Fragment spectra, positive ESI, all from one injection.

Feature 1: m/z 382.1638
101.0606:14[C5H9O2+] 105.0705:36[C8H9+] 115.0758:16[C6H11O2+] 121.0650:26[C8H9O+] 151.0392:27[C8H7O3+] 151.0758:13[C9H11O2+] 175.0757:31[C11H11O2+] 184.0875:11 185.0969:10[C13H13O+ loss of C9H11NO4] 185.1329:17[C14H17+ loss of C8H7NO5] 203.0706:100[C12H11O3+ loss of C10H13NO2] 204.0746:11 211.1122:23[C15H15O+ loss of C7H9NO4] 213.1279:36[C15H17O+ loss of C7H7NO4] 231.0655:31[C13H11O4+ loss of C9H13NO] 239.1068:29[C16H15O2+ loss of C6H9NO3] 265.1229:12[C18H17O2+ loss of C4H7NO3] 306.1490:14[C20H20NO2+ loss of C2H4O3] 320.1663:14[C21H22NO2+ loss of CH2O3] 336.1595:20[C21H22NO3+ loss of CH2O2] 364.1530:15 382.1641:68[C22H24NO5+ (precursor)]
ID: C22H24NO5+; most likely C22H23NO5 as [M+H]+. No structure assigned. Likely class: Coumarins and derivatives. Eluted at 9.0 min.

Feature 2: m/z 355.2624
95.0864:5[C7H11+] 101.0604:4[C5H9O2+] 105.0703:4[C8H9+] 107.0862:8[C8H11+] 119.0858:5[C9H11+] 145.1017:7[C11H13+] 147.1170:9[C11H15+] 159.1168:8[C12H15+ loss of C12H20O2] 161.1331:4[C12H17+ loss of C12H18O2] 199.1495:6[C15H19+ loss of C9H16O2] 211.1483:4[C16H19+ loss of C8H16O2] 213.1638:13[C16H21+ loss of C8H14O2] 227.1790:6[C17H23+ loss of C7H12O2] 241.1942:5 245.1535:11[C16H21O2+ loss of C8H14] 247.1689:5[C16H23O2+ loss of C8H12] 255.2087:4 259.1700:4[C17H23O2+ loss of C7H12] 261.1850:6[C17H25O2+ loss of C7H10] 319.2426:4[C24H31+ loss of 2 H2O] 337.2523:6[C24H33O+ loss of H2O] 355.2632:100[C24H35O2+ (precursor)]
ID: Composition C24H35O2+; not identified further. Eluted at 9.0 min.

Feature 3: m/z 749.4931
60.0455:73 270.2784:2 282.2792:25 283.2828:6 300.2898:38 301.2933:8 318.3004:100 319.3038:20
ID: No annotation. Eluted at 9.6 min.

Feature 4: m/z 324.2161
73.0657:4 86.0972:100[C5H12N+] 87.1004:5 93.0705:7[C7H9+] 101.0604:13 105.0705:22[C8H9+] 121.0652:5 128.1074:14[C7H14NO+ loss of C11H16O3] 132.1023:61[C6H14NO2+ loss of C12H16O2] 133.1012:16[C10H13+ loss of C8H17NO4] 147.1170:19[C11H15+ loss of C7H15NO4] 151.0761:4[C9H11O2+ loss of C9H19NO2] 151.1118:94[C10H15O+ loss of C8H15NO3] 152.1158:10 165.1276:4[C11H17O+ loss of C7H13NO3] 175.1119:9[C12H15O+ loss of C6H15NO3] 193.1224:9[C12H17O2+ loss of C6H13NO2] 260.2009:12[C17H26NO+ loss of CH2O2 + H2O] 278.2114:43[C17H28NO2+ loss of CH2O2] 279.2146:8 306.2078:4[C18H28NO3+ loss of H2O] 324.2170:5[C18H30NO4+ (precursor)]
ID: [M+H]+, C18H29NO4, CCC=CCC1C(=O)CCC1CC(=O)NC(C(=O)O)C(C)CC, JA-L-Ile [level 2] Stereochemistry is not determined. Eluted at 9.0 min.

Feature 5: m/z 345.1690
109.0289:10[C6H5O2+] 135.0809:3 139.0757:42[C8H11O2+] 140.0789:4 163.0755:2 164.0832:2 165.0912:100[C10H13O2+ loss of C10H12O3] 166.0945:11 181.0861:15[C10H13O3+ loss of C10H12O2] 263.1063:3 318.1491:2
ID: Composition C20H25O5+; not identified further. Eluted at 9.2 min.

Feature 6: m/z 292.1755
55.0553:4 67.0553:3 73.0658:100[C4H9O+] 74.0691:4 79.0552:3 81.0708:4 85.0656:3 97.1020:3 101.0605:4[C5H9O2+ loss of C8H17NO4] 105.0706:45[C8H9+ loss of C5H17NO6] 106.0738:4 107.0862:5[C8H11+ loss of C5H15NO6] 109.1017:4 115.0758:51[C6H11O2+ loss of C7H15NO4] 116.0793:3 119.0860:4 121.1017:4 133.0864:32[C6H13O3+ loss of C7H13NO3] 143.0706:47[C7H11O3+ loss of C6H15NO3] 144.0741:4 149.0966:7[C10H13O+ loss of C3H13NO5] 275.2007:10
ID: C13H26NO6+; most likely C13H22O6 as [M+NH4]+. No structure assigned. Eluted at 9.9 min.

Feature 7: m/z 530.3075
165.0546:4[C9H9O3+] 186.2220:8[C12H28N+] 395.2550:2 452.2755:3 470.2874:99[C26H41NNaO5+ loss of C2H4O2] 471.2909:31 472.2939:4 530.3088:100[C28H45NNaO7+ (precursor)]
ID: C28H45NNaO7+; most likely C28H45NO7 as [M+Na]+. No structure assigned. Likely class: Steroids and steroid derivatives. Eluted at 9.2 min.

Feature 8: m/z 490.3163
73.0658:16 76.0403:53[C2H6NO2+] 115.0760:17 117.0552:29 135.0809:26[C9H11O+] 158.0813:30[C7H12NO3+] 159.1171:28[C12H15+] 173.0963:28[C12H13O+] 197.0085:30 199.1491:19[C15H19+] 209.1167:18 209.1329:55[C16H17+] 213.1639:25[C16H21+] 227.1432:64[C16H19O+] 241.1585:15[C17H21O+] 319.2425:77 320.2459:25 337.2530:100[C24H33O+ loss of C4H11NO5] 338.2561:25 355.2627:24[C24H35O2+ loss of C4H9NO4] 412.2850:75[C26H38NO3+ loss of C2H6O3] 413.2888:28
ID: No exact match. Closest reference: glycocholic acid, CC(CCC(=O)NCC(=O)O)C1CCC2C3C(O)CC4CC(O)CCC4(C)C3CC(O)C12C ([M+H-H2O]+ 448.3057), shifted by +42.0106 (+C2H2O). That gives C28H44NO6+. The scaffold is a hypothesis. Eluted at 8.7 min.

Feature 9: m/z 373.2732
81.0708:8[C6H9+] 95.0863:12[C7H11+] 101.0604:10[C5H9O2+] 105.0705:10[C8H9+] 107.0862:8[C8H11+] 115.0759:15[C6H11O2+] 151.0390:12[C8H7O3+] 159.1172:10[C12H15+] 161.1326:8[C12H17+] 181.0862:9[C10H13O3+ loss of C14H24] 213.1640:12[C16H21+ loss of C8H16O3] 227.1437:8[C16H19O+ loss of C8H18O2] 241.1954:11[C18H25+ loss of C6H12O3] 243.0652:19 245.1538:10[C16H21O2+ loss of C8H16O] 261.0733:9 269.1901:17[C19H25O+ loss of C5H12O2] 287.2004:27[C19H27O2+ loss of C5H10O] 331.0813:18 339.2688:10 355.2632:100[C24H35O2+ loss of H2O] 356.2606:27
ID: Composition C24H37O3+; not identified further. Eluted at 9.9 min.

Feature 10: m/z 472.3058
60.0568:27 76.0403:71[C2H6NO2+] 107.0862:25[C8H11+] 115.0758:32 135.0809:44[C9H11O+] 147.1172:23[C11H15+] 158.0813:40[C7H12NO3+] 159.1169:38[C12H15+] 161.1322:23[C12H17+] 173.0965:64[C12H13O+] 199.1488:31[C15H19+] 209.1329:62[C16H17+] 211.1121:23[C15H15O+] 213.1640:35[C16H21+] 227.1433:67[C16H19O+] 294.2795:62 319.2423:81[C24H31+ loss of C4H11NO5] 320.2460:26 337.2526:100[C24H33O+ loss of C4H9NO4] 338.2561:34 412.2847:75[C26H38NO3+ loss of C2H4O2] 413.2878:23
ID: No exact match. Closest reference: glycocholic acid, CC(CCC(=O)NCC(=O)O)C1CCC2C3C(O)CC4CC(O)CCC4(C)C3CC(O)C12C ([M+H-2H2O]+ 430.2952), shifted by +42.0106 (+C2H2O). Ion formula C28H42NO5+. The link is tentative. Eluted at 8.7 min.

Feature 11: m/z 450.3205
76.0403:37[C2H6NO2+] 107.0861:7[C8H11+] 135.1172:11[C10H15+] 149.1328:9[C11H17+] 158.0814:17[C7H12NO3+] 161.1325:12[C12H17+] 201.1638:11[C15H21+] 203.1432:8[C14H19O+] 211.1483:11[C16H19+] 215.1798:21[C16H23+] 229.1590:14[C16H21O+] 229.1945:9 243.1744:7[C17H23O+] 243.2109:7[C18H27+] 252.1590:8[C14H22NO3+ loss of C12H22O2] 304.1907:8[C18H26NO3+ loss of C8H18O2] 321.2579:39[C24H33+ loss of C2H11NO5] 322.2611:10 339.2683:72[C24H35O+ loss of C2H9NO4] 340.2718:19 414.3000:100[C26H40NO3+ loss of 2 H2O] 415.3034:32
ID: [M+H]+ of C26H43NO5: Glycoursodeoxycholic acid, CC(CCC(=O)NCC(=O)O)C1CCC2C3C(O)CC4CC(O)CCC4(C)C3CCC12C, or an isomer much like it. Eluted at 9.6 min.
Structure candidates for C26H43NO5 [M+H]+, most likely first: glycodeoxycholic acid, CC(CCC(=O)NCC(=O)O)C1CCC2C3CCC4CC(O)CCC4(C)C3CC(O)C12C, p=30%; Glycoursodeoxycholic acid, CC(CCC(=O)NCC(=O)O)C1CCC2C3C(O)CC4CC(O)CCC4(C)C3CCC12C, p=11%; something else, p=59%

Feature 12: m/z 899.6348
76.0403:5[C2H6NO2+] 158.0813:3 215.1796:4 278.1753:2 321.2577:8[C24H33+] 339.2681:20[C24H35O+] 340.2717:5 414.2999:100[C26H40NO3+] 415.3032:29 416.3060:2 432.3104:4
ID: Composition C52H87N2O10+; not identified further. Eluted at 9.5 min.
Structure candidates for C26H43NO5 [2M+H]+, most likely first: Glycoursodeoxycholic acid, CC(CCC(=O)NCC(=O)O)C1CCC2C3C(O)CC4CC(O)CCC4(C)C3CCC12C, p=30%; glycodeoxycholic acid, CC(CCC(=O)NCC(=O)O)C1CCC2C3CCC4CC(O)CCC4(C)C3CC(O)C12C, p=6%; Glycohyodeoxycholic acid, CC(CCC(=O)NCC(=O)O)C1CCC2C3CC(O)C4CC(O)CCC4(C)C3CCC12C, p=5%; something else, p=59%

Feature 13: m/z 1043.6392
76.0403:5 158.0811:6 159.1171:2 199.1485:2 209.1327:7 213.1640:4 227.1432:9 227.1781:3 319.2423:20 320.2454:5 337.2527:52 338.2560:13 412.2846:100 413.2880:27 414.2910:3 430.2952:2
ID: No annotation. Eluted at 9.2 min.

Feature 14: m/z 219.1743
73.0658:4[C4H9O+ loss of C11H14] 91.0551:5[C7H7+ loss of C8H16O] 99.0448:2 101.0604:4 103.0398:3 105.0705:11[C8H9+ loss of C7H14O] 119.0860:6[C9H11+ loss of C6H12O] 121.0288:5 121.0651:2[C8H9O+ loss of C7H14] 131.0860:2[C10H11+ loss of C5H12O] 133.1015:2[C10H13+ loss of C5H10O] 135.1173:3[C10H15+ loss of C5H8O] 147.0804:4[C10H11O+ loss of C5H12] 159.1169:23[C12H15+ loss of C3H8O] 160.0761:2 160.1204:3 161.0960:3[C11H13O+ loss of C4H10] 161.1326:3[C12H17+ loss of C3H6O] 187.1122:3 203.1435:5[C14H19O+ loss of CH4] 205.1591:34[C14H21O+ loss of CH2] 219.1745:100[C15H23O+ (precursor)]
ID: Composition C15H23O+; not identified further. Eluted at 9.7 min.
Structure candidates for C15H24O2 [M+H-H2O]+, most likely first: 2,6-di-tert-butyl-4-methoxyphenol, COc1cc(C(C)(C)C)c(O)c(C(C)(C)C)c1, p=12%; 3,5-Di-tert-butyl-4-hydroxybenzyl alcohol, CC(C)(C)c1cc(CO)cc(C(C)(C)C)c1O, p=10%; something else, p=78%

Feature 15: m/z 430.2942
76.0403:44[C2H6NO2+] 107.0862:10[C8H11+] 157.1017:13[C12H13+] 158.0813:29[C7H12NO3+] 159.1172:18[C12H15+] 185.1327:17[C14H17+] 199.1482:19[C15H19+] 209.1330:63[C16H17+] 210.1360:11 211.1477:12[C16H19+] 213.1279:22[C15H17O+] 213.1636:25[C16H21+] 227.1433:58[C16H19O+] 227.1775:13 228.1474:11 319.2429:65[C24H31+ loss of C2H9NO4] 320.2457:20 336.1599:13 337.2527:100[C24H33O+ loss of C2H7NO3] 338.2559:21 412.2846:60[C26H38NO3+ loss of H2O] 413.2883:19
ID: Composition C26H40NO4+; not identified further. Likely class: Steroids and steroid derivatives. Eluted at 9.3 min.

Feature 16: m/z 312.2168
72.0818:100[C4H10N+] 81.0708:7[C6H9+] 93.0707:8[C7H9+] 95.0864:8[C7H11+] 105.0705:8[C8H9+] 115.0758:8[C6H11O2+ loss of C11H19NO2] 118.0867:83[C5H12NO2+ loss of C12H18O2] 135.1171:24[C10H15+ loss of C7H15NO4] 141.0700:16[C11H9+ loss of C6H21NO4] 149.1329:8[C11H17+ loss of C6H13NO4] 151.1119:7[C10H15O+ loss of C7H15NO3] 155.0702:14[C8H11O3+ loss of C9H19NO] 155.0854:10[C12H11+ loss of C5H19NO4] 223.1123:10 237.1279:7 241.1225:7 248.2013:8[C16H26NO+ loss of CH2O2 + H2O] 255.1379:11 265.1586:15 266.2114:40[C16H28NO2+ loss of CH2O2] 267.2149:9 283.1694:19
ID: C17H30NO4+; most likely C17H29NO4 as [M+H]+. No structure assigned. Eluted at 8.9 min.
Structure candidates for C17H29NO4 [M+H]+, most likely first: CCCCCC1C(=O)CCC1CC(=O)NC(C(=O)O)C(C)C (in silico), p=14%; something else, p=86%

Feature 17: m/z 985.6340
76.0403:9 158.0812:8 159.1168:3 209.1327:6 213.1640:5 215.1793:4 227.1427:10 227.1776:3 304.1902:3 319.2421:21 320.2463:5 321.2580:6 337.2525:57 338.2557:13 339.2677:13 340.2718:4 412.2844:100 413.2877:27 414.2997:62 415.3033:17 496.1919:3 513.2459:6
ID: No annotation. Eluted at 9.5 min.

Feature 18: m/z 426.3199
159.1166:2 213.1640:3[C16H21+] 245.1535:5 319.2419:3 337.2524:6[C24H33O+ loss of H11NO4] 338.2556:2 355.2631:100[C24H35O2+ loss of H9NO3] 356.2663:30 357.2695:3 373.2737:14 374.2768:4
ID: Neutral formula C24H40O5 ([M+NH4]+); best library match cholic acid, SMILES CC(CCC(=O)O)C1CCC2C3C(O)CC4CC(O)CCC4(C)C3CC(O)C12C. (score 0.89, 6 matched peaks). Eluted at 9.0 min.

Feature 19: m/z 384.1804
105.0706:44[C8H9+] 140.0346:16[C6H6NO3+] 185.0966:16[C13H13O+ loss of C9H13NO4] 185.1327:55[C14H17+ loss of C8H9NO5] 211.1123:25[C15H15O+ loss of C7H11NO4] 213.1278:44[C15H17O+ loss of C7H9NO4] 239.1066:33[C16H15O2+ loss of C6H11NO3] 241.1223:20[C16H17O2+ loss of C6H9NO3] 245.1334:17[C19H17+ loss of C3H9NO5] 263.1068:17[C18H15O2+ loss of C4H11NO3] 265.1223:23[C18H17O2+ loss of C4H9NO3] 278.1540:30[C19H20NO+ loss of C3H6O4] 281.1179:16[C18H17O3+ loss of C4H9NO2] 288.1385:46[C20H18NO+ loss of C2H8O4] 306.1490:100[C20H20NO2+ loss of C2H6O3] 307.1583:18[C20H21NO2+•] 316.1333:21[C21H18NO2+ loss of CH8O3] 324.1597:36[C20H22NO3+ loss of C2H4O2] 334.1439:60[C21H20NO3+ loss of CH6O2] 352.1552:16[C21H22NO4+ loss of CH4O] 382.1646:19 384.1792:17[C22H26NO5+ (precursor)]
ID: Composition C22H26NO5+; not identified further. Eluted at 8.8 min.

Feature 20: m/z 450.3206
76.0402:32[C2H6NO2+] 85.0656:5 107.0860:5 135.1172:6[C10H15+] 147.1171:6[C11H15+] 149.1326:8[C11H17+] 158.0813:22[C7H12NO3+] 161.1325:10[C12H17+] 163.1481:5[C12H19+] 175.1484:14[C13H19+] 177.1273:5 189.1640:8[C14H21+] 201.1640:22[C15H21+] 215.1796:18[C16H23+] 238.1440:8[C13H20NO3+] 252.1591:8[C14H22NO3+ loss of C12H22O2] 321.2577:26[C24H33+ loss of C2H11NO5] 322.2615:8 339.2683:51[C24H35O+ loss of C2H9NO4] 340.2716:15 414.3000:100[C26H40NO3+ loss of 2 H2O] 415.3033:32
ID: Level 3: C26H43NO5 | [M+H]+ | Glycoursodeoxycholic acid or isomer | CC(CCC(=O)NCC(=O)O)C1CCC2C3C(O)CC4CC(O)CCC4(C)C3CCC12C The spectrum does not separate it from glycodeoxycholic acid (CC(CCC(=O)NCC(=O)O)C1CCC2C3CCC4CC(O)CCC4(C)C3CC(O)C12C). Eluted at 9.1 min.

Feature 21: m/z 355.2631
101.0604:35[C5H9O2+] 105.0705:56[C8H9+] 107.0859:13[C8H11+] 109.0653:32[C7H9O+] 111.0809:51[C7H11O+] 121.0651:28[C8H9O+] 151.0392:58 153.0911:63[C9H13O2+] 211.1125:21[C15H15O+ loss of C9H20O] 213.1637:13[C16H21+ loss of C8H14O2] 241.1586:17[C17H21O+ loss of C7H14O] 245.1538:13[C16H21O2+ loss of C8H14] 269.1534:42[C18H21O2+ loss of C6H14] 308.8995:18 310.1187:50 311.0550:32 327.0496:22 338.1136:17 339.0494:24 339.0867:13 353.2352:13 355.2631:100[C24H35O2+ (precursor)]
ID: Composition C24H35O2+; not identified further. May be an in-source fragment. Eluted at 8.4 min.

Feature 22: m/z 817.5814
213.1640:2 245.1535:4[C16H21O2+] 319.2420:3 337.2526:6[C24H33O+] 355.2631:100[C24H35O2+] 356.2664:25 357.2700:2 373.2737:17[C24H37O3+] 374.2776:4
ID: Composition C48H81O10+; not identified further. Eluted at 9.1 min.
Structure candidates for C24H40O5 [2M+H]+, most likely first: cholic acid, CC(CCC(=O)O)C1CCC2C3C(O)CC4CC(O)CCC4(C)C3CC(O)C12C, p=30%; something else, p=70%

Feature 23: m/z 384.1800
140.0345:40[C6H6NO3+] 185.0967:18[C13H13O+ loss of C9H13NO4] 185.1327:69[C14H17+ loss of C8H9NO5] 211.1121:24[C15H15O+ loss of C7H11NO4] 213.1277:55[C15H17O+ loss of C7H9NO4] 237.1271:18[C17H17O+ loss of C5H9NO4] 239.1066:25[C16H15O2+ loss of C6H11NO3] 245.1326:24[C19H17+ loss of C3H9NO5] 253.1244:16 263.1076:22[C18H15O2+ loss of C4H11NO3] 263.1442:16[C19H19O+ loss of C3H7NO4] 265.1213:18 278.1538:41[C19H20NO+ loss of C3H6O4] 288.1384:68[C20H18NO+ loss of C2H8O4] 291.1248:16[C16H19O5+ loss of C6H7N] 306.1492:100[C20H20NO2+ loss of C2H6O3] 307.1582:19[C20H21NO2+•] 316.1331:38[C21H18NO2+ loss of CH8O3] 324.1592:31[C20H22NO3+ loss of C2H4O2] 334.1438:67[C21H20NO3+ loss of CH6O2] 335.1487:17 352.1551:21[C21H22NO4+ loss of CH4O]
ID: Composition C22H26NO5+; not identified further. Eluted at 9.2 min.

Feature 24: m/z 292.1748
73.0658:12[C4H9O+] 101.0604:19[C5H9O2+ loss of C8H17NO4] 105.0706:5[C8H9+ loss of C5H17NO6] 115.0758:100[C6H11O2+ loss of C7H15NO4] 116.0791:7 133.0863:3 143.0706:3 215.1279:15[C11H19O4+ loss of C2H7NO2]
ID: C13H26NO6+; most likely C13H22O6 as [M+NH4]+. No structure assigned. Eluted at 9.0 min.

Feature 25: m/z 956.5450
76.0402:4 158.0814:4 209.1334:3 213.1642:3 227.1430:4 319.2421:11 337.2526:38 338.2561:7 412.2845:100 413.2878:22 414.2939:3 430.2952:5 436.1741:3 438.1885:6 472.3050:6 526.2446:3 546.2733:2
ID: Unassigned. Eluted at 9.3 min.

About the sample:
Sample origin: Fusarium fujikuroi
Instrument: Q Exactive
Study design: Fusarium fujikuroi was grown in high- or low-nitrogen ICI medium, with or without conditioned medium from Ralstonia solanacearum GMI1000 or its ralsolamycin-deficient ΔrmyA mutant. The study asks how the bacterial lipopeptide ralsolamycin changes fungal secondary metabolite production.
Material: culture extract
Treatment: conditioned medium of R. solanacearum GMI1000 (ralsolamycin producer)
Medium: low-nitrogen ICI medium (6 mM NH4NO3)
Dataset: Fusarium
Tags: Co-Culture 10% ICI 100% ICI
Accession: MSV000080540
